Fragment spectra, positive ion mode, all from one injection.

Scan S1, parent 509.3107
strong (>30%): 441.2640 [C27H37O5+] 423.2533 [C27H35O4+]
medium (5-30%): 459.2752 [C27H39O6+] 413.2688 [C26H37O4+] 395.2585 [C26H35O3+] 381.3299 369.2066 299.2007 [C20H27O2+] 113.0598 [C6H9O2+] 109.1013 [C8H13+]
Call: C28H45O8+; most likely C28H44O8 as [M+H]+. No structure assigned. (p = 0.94). Eluted at 631 s.

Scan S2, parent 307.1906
strong (>30%): 307.1905 [C18H27O4+ precursor] 289.1800 [C18H25O3+] 271.1693 [C18H23O2+] 229.1225 [C15H17O2+]
medium (5-30%): 247.1330 [C15H19O3+] 205.1227 [C13H17O2+] 187.1119 [C13H15O+] 159.1171 [C12H15+] 145.1012 107.0855 [C8H11+]
Call: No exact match. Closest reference: artemisinin, CC1CCC2C(C)C(=O)OC3OC4(C)CCC1C32OO4 ([M+H-H2O]+ 265.1434), shifted by +42.0470 (+C3H6). That gives C18H27O4+. The link is tentative. Eluted at 468 s.

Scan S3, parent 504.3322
strong (>30%): 504.3327 [C29H46NO6+ precursor] 110.0966 [C7H12N+]
medium (5-30%): 486.3217 [C29H44NO5+] 430.3327 [C27H44NO3+] 113.0600 [C6H9O2+] 93.0701 [C7H9+]
weak (<5%): 135.0807 109.0650 [C7H9O+] 105.0697 [C8H9+] 81.0701 [C6H9+]
Call: The ion is C29H46NO6+. (p = 1.00). Eluted at 401 s.

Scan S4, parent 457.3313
strong (>30%): 457.3341 [C29H45O4+ precursor] 439.3251 149.0236 [C8H5O3+] 121.1014 109.1015 [C8H13+] 107.0858 [C8H11+] 95.0857 [C7H11+] 93.0701 [C7H9+] 83.0858 [C6H11+] 81.0701 [C6H9+]
Call: The ion is C29H45O4+. (p = 1.00). Eluted at 577 s.

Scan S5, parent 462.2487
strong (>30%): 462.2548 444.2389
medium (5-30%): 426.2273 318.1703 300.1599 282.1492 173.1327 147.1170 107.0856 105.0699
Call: No confident match or formula. Eluted at 524 s.

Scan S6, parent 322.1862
strong (>30%): 273.1335 [C13H21O6+] 241.1071 [C12H17O5+] 223.0967 [C12H15O4+] 205.0860 [C12H13O3+] 177.0911 [C11H13O2+] 167.1068 [C10H15O2+] 163.0755 [C10H11O2+] 95.0856 [C7H11+]
medium (5-30%): 135.0805 107.0856 [C8H11+]
Call: C14H28NO7+; most likely C14H24O7 as [M+NH4]+. No structure assigned. (p = 0.99). Eluted at 423 s.

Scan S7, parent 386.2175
strong (>30%): 224.1648 [C13H22NO2+] 206.1542 [C13H20NO+]
medium (5-30%): 351.1798 [C19H27O6+] 337.1645 [C18H25O6+] 319.1537 [C18H23O5+] 294.1705 [C16H24NO4+] 164.1071 [C10H14NO+]
weak (<5%): 291.1592 [C17H23O4+] 273.1485 [C17H21O3+] 103.0391 [C4H7O3+]
Call: The ion is C19H32NO7+. (p = 1.00). Eluted at 458 s.

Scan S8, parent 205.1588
strong (>30%): 205.1590 [C14H21O+ precursor]
medium (5-30%): 187.1481 [C14H19+] 163.1116 [C11H15O+] 159.1171 [C12H15+] 149.0598 147.1171 [C11H15+] 145.1012 135.0807 131.0858 [C10H11+] 121.1013
Call: The ion is C14H21O+. (p = 1.00). Eluted at 581 s.

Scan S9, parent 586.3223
strong (>30%): 473.2539 [C27H37O7+] 187.0967 [C9H15O4+] 169.0860 [C9H13O3+] 157.0860 [C8H13O3+] 155.0703 [C8H11O3+] 133.1010 117.0548 [C5H9O3+] 109.0649 [C7H9O+] 99.0442 [C5H7O2+] 97.0649 [C6H9O+]
Call: The ion is C29H48NO11+. (p = 0.99). Eluted at 452 s.

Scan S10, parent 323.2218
strong (>30%): 323.2218 [C19H31O4+ precursor] 231.1745 [C16H23O+] 213.1639 [C16H21+] 147.1169 [C11H15+] 145.1013 133.1013 121.1013 119.0857 [C9H11+] 105.0700 [C8H9+] 93.0700 [C7H9+]
Call: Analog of Dehydroepiandrosterone (CC12CCC3C(CC=C4CC(O)CCC43C)C1CCC2=O); mass difference +34.0055, +H2O2. That gives C19H30O4 ([M+H]+). The formula is firmer than the structure. Eluted at 548 s.

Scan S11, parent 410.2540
strong (>30%): 393.1879 375.2181 375.1793 361.1643 343.1910 [C21H27O4+] 343.1535 329.1744 [C20H25O4+] 315.1589 [C19H23O4+] 279.1385 [C19H19O2+] 119.0855 [C9H11+]
Call: C22H36NO6+; most likely C22H32O6 as [M+NH4]+. No structure assigned. (p = 0.98). Eluted at 514 s.

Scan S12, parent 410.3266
strong (>30%): 347.2584 [C22H35O3+] 329.2477 [C22H33O2+] 173.1326 [C13H17+] 85.1013 [C6H13+]
medium (5-30%): 311.2372 [C22H31O+] 217.1590 [C15H21O+] 199.1483 [C15H19+] 185.1325 [C14H17+] 171.1170 [C13H15+] 89.0598
Call: Ion formula probably C24H44NO4+. (p = 0.84). Eluted at 615 s.

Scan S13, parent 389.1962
strong (>30%): 357.1695 [C21H25O5+] 329.1759 [C20H25O4+] 129.0547 [C6H9O3+] 107.0856 [C8H11+] 101.0598 [C5H9O2+] 95.0856 [C7H11+] 81.0701 [C6H9+]
medium (5-30%): 133.1012 119.0857 [C9H11+] 109.1012 [C8H13+]
Call: The ion is C22H29O6+. (p = 0.95). Eluted at 617 s.

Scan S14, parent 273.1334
strong (>30%): 241.1071 [C12H17O5+] 223.0967 [C12H15O4+] 205.0861 [C12H13O3+] 177.0911 [C11H13O2+] 167.1068 [C10H15O2+] 163.0755 [C10H11O2+] 135.0805 121.0649 [C8H9O+] 107.0856 [C8H11+] 95.0856 [C7H11+]
Call: The ion is C13H21O6+. (p = 1.00). Eluted at 423 s.

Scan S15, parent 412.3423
strong (>30%): 349.2741 [C22H37O3+] 331.2634 [C22H35O2+] 313.2523 [C22H33O+] 301.2527 [C21H33O+] 99.0442 [C5H7O2+] 85.1014 [C6H13+]
medium (5-30%): 412.3427 [C24H46NO4+ precursor] 175.1482 [C13H19+] 119.0856 [C9H11+] 107.0856 [C8H11+]
Call: The ion is C24H46NO4+. (p = 0.91). Eluted at 606 s.

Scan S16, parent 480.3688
strong (>30%): 399.2908 [C26H39O3+] 173.1326 [C13H17+] 137.1326 [C10H17+] 109.1012 [C8H13+] 95.0856 [C7H11+] 81.0701 [C6H9+]
medium (5-30%): 381.2796 [C26H37O2+] 155.1434 [C10H19O+] 133.1015 107.0856 [C8H11+]
Call: The ion is C28H50NO5+. (p = 0.97). Eluted at 607 s.

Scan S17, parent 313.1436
strong (>30%): 149.0235 [C8H5O3+] 91.0543 [C7H7+]
medium (5-30%): 313.1467 [C19H21O4+ precursor] 271.0999 270.0921 257.1539 [C17H21O2+] 255.0686 235.1234 172.1697 142.1591
Call: C19H21O4+; most likely C19H20O4 as [M+H]+. No structure assigned. Class: Benzene and substituted derivatives. (p = 0.99). Eluted at 627 s.
Structure candidates for C19H20O4 [M+H]+, most likely first: Benzyl butyl phthalate, CCCCOC(=O)c1ccccc1C(=O)OCc1ccccc1 0.32; other 0.68

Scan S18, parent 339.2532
strong (>30%): 303.2319 [C20H31O2+] 285.2214 [C20H29O+] 273.2216 [C19H29O+] 185.1326 [C14H17+] 173.1326 [C13H17+] 161.1327 [C12H17+] 159.1171 [C12H15+] 119.0856 [C9H11+] 105.0700 [C8H9+] 95.0857 [C7H11+]
Call: The ion is C20H35O4+. (p = 1.00). Eluted at 552 s.

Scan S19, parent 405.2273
strong (>30%): 405.2277 [C23H33O6+ precursor] 387.2177 [C23H31O5+] 157.1014 [C12H13+] 145.1012 123.0805 [C8H11O+] 121.0648 [C8H9O+] 119.0858 [C9H11+] 109.0649 [C7H9O+] 107.0857 [C8H11+] 95.0494 [C6H7O+]
Call: The ion is C23H33O6+. (p = 0.99). Eluted at 497 s.

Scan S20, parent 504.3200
strong (>30%): 440.1566 417.1394 407.3374 [C22H47O6+] 358.1499 357.1470 133.0861 89.0599 [C4H9O2+]
medium (5-30%): 435.1507 397.1116 239.1497 [C10H23O6+]
Call: C22H50NO9S+; most likely C22H46O9S as [M+NH4]+. No structure assigned. Class: Organic sulfuric acids and derivatives. (p = 0.97). Eluted at 781 s.
Structure candidates for C22H46O9S [M+NH4]+, most likely first: C12-alkyl-5-ethoxy-sulfate, CCCCCCCCCCCCOCCOCCOCCOCCOCCOS(=O)(=O)O 0.27; other 0.73

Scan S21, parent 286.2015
strong (>30%): 269.1750 [C15H25O4+] 195.1380 [C12H19O2+]
medium (5-30%): 254.1123 251.2005 237.1486 [C14H21O3+] 193.1587 [C13H21O+] 149.1324 [C11H17+] 137.0963 [C9H13O+] 135.0804 109.1013 [C8H13+]
Call: The ion is C15H28NO4+. (p = 1.00). Eluted at 585 s.

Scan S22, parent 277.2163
strong (>30%): 277.2163 [C18H29O2+ precursor]
medium (5-30%): 259.2061 [C18H27O+] 201.1638 [C15H21+] 185.1327 149.0964 [C10H13O+] 147.1169 [C11H15+] 121.1012 113.0962 [C7H13O+] 107.0857 [C8H11+] 95.0857 [C7H11+]
Call: The ion is C18H29O2+. (p = 1.00). Eluted at 630 s.

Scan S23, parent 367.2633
strong (>30%): 367.2635 [C25H35O2+ precursor] 311.2009 [C21H27O2+] 255.1384 [C17H19O2+]
medium (5-30%): 325.2522 [C23H33O+] 269.1896 [C19H25O+] 219.1744 [C15H23O+] 213.1277 [C15H17O+] 163.1119 [C11H15O+] 149.0961 [C10H13O+] 119.0856 [C9H11+]
Call: The ion is C25H35O2+. (p = 0.96). Eluted at 663 s.

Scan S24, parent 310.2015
strong (>30%): 265.1801 [C16H25O3+]
medium (5-30%): 293.1748 [C17H25O4+] 275.1644 [C17H23O3+] 261.1487 [C16H21O3+] 233.1537 [C15H21O2+]
weak (<5%): 275.2007 247.1693 191.1067 [C12H15O2+] 187.1483 159.1172 [C12H15+]
Call: The ion is C17H28NO4+. (p = 0.99). Eluted at 564 s.

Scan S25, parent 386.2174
strong (>30%): 351.1806 [C19H27O6+] 337.1646 [C18H25O6+] 337.1282 333.1696 [C19H25O5+] 319.1544 [C18H23O5+] 305.1749 [C18H25O4+] 291.1592 [C17H23O4+] 157.0863 [C8H13O3+] 139.0755 [C8H11O2+] 111.0805 [C7H11O+]
Call: C19H32NO7+; most likely C19H28O7 as [M+NH4]+. No structure assigned. (p = 1.00). Eluted at 429 s.

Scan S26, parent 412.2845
strong (>30%): 394.2752 [C26H36NO2+] 204.1021 [C12H14NO2+] 119.0856 [C9H11+] 112.0758 [C6H10NO+] 107.0856 [C8H11+] 96.0808 [C6H10N+] 93.0700 [C7H9+]
medium (5-30%): 159.1170 [C12H15+] 95.0856 [C7H11+] 81.0701 [C6H9+]
Call: The ion is C26H38NO3+. (p = 0.99). Eluted at 544 s.

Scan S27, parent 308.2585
strong (>30%): 308.2586 [C19H34NO2+ precursor] 240.1959 [C14H26NO2+] 182.1541 [C11H20NO+] 104.0707 [C4H10NO2+]
medium (5-30%): 238.1804 [C14H24NO2+] 184.1332 [C10H18NO2+] 172.1333 [C9H18NO2+] 170.1177 [C9H16NO2+] 135.0805 116.0707 [C5H10NO2+]
Call: The ion is C19H34NO2+. (p = 1.00). Eluted at 393 s.

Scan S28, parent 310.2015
strong (>30%): 293.1753 [C17H25O4+]
medium (5-30%): 250.2167 237.1853 [C15H25O2+] 237.1127 [C13H17O4+] 109.1016 [C8H13+] 107.0855 [C8H11+]
weak (<5%): 121.1012 95.0855 [C7H11+] 85.0650 [C5H9O+] 81.0700 [C6H9+]
Call: The ion is C17H28NO4+. (p = 1.00). Eluted at 624 s.

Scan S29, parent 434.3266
strong (>30%): 434.3271 [C26H44NO4+ precursor] 112.1122 [C7H14N+]
medium (5-30%): 416.3170 [C26H42NO3+] 107.0857 [C8H11+] 93.0701 [C7H9+]
weak (<5%): 399.2133 137.0599 [C8H9O2+] 133.1014 85.0649 81.0703
Call: The ion is C26H44NO4+. (p = 1.00). Eluted at 570 s.

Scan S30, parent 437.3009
strong (>30%): 437.3014 [C24H41N2O5+ precursor] 405.2752 [C23H37N2O4+]
medium (5-30%): 419.2907 [C24H39N2O4+] 401.2800 [C24H37N2O3+] 387.2644 [C23H35N2O3+] 369.2541 [C23H33N2O2+]
weak (<5%): 248.2010 [C16H26NO+] 109.0649 [C7H9O+] 98.0965 [C6H12N+] 95.0493 [C6H7O+]
Call: C24H41N2O5+; most likely C24H40N2O5 as [M+H]+. No structure assigned. (p = 0.97). Eluted at 388 s.

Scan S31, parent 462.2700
strong (>30%): 125.0962 [C8H13O+] 97.1013 [C7H13+]
medium (5-30%): 427.2342 [C22H35O8+] 409.2250 267.1230 239.1278 [C13H19O4+] 221.1170 [C13H17O3+] 203.1068 [C13H15O2+] 143.1068 [C8H15O2+] 107.0856 [C8H11+]
Call: C22H40NO9+; most likely C22H36O9 as [M+NH4]+. No structure assigned. (p = 0.99). Eluted at 410 s.

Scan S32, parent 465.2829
strong (>30%): 465.2835 [C24H42NaO7+ precursor]
medium (5-30%): 447.2728 [C24H40NaO6+] 321.2046 [C17H30NaO4+] 321.1678 [C16H26NaO5+] 303.1940 [C17H28NaO3+] 107.0858 [C8H11+] 93.0699 [C7H9+]
weak (<5%): 105.0702 [C8H9+] 95.0493 [C6H7O+] 81.0701 [C6H9+]
Call: C24H42NaO7+; most likely C24H42O7 as [M+Na]+. No structure assigned. (p = 0.96). Eluted at 569 s.

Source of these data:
Source given for the study: Ocean Environmental Samples
Acquired on: Q Exactive
This injection: method: Q Exactive
Data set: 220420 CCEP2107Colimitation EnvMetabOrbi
Keywords: Ocean
MassIVE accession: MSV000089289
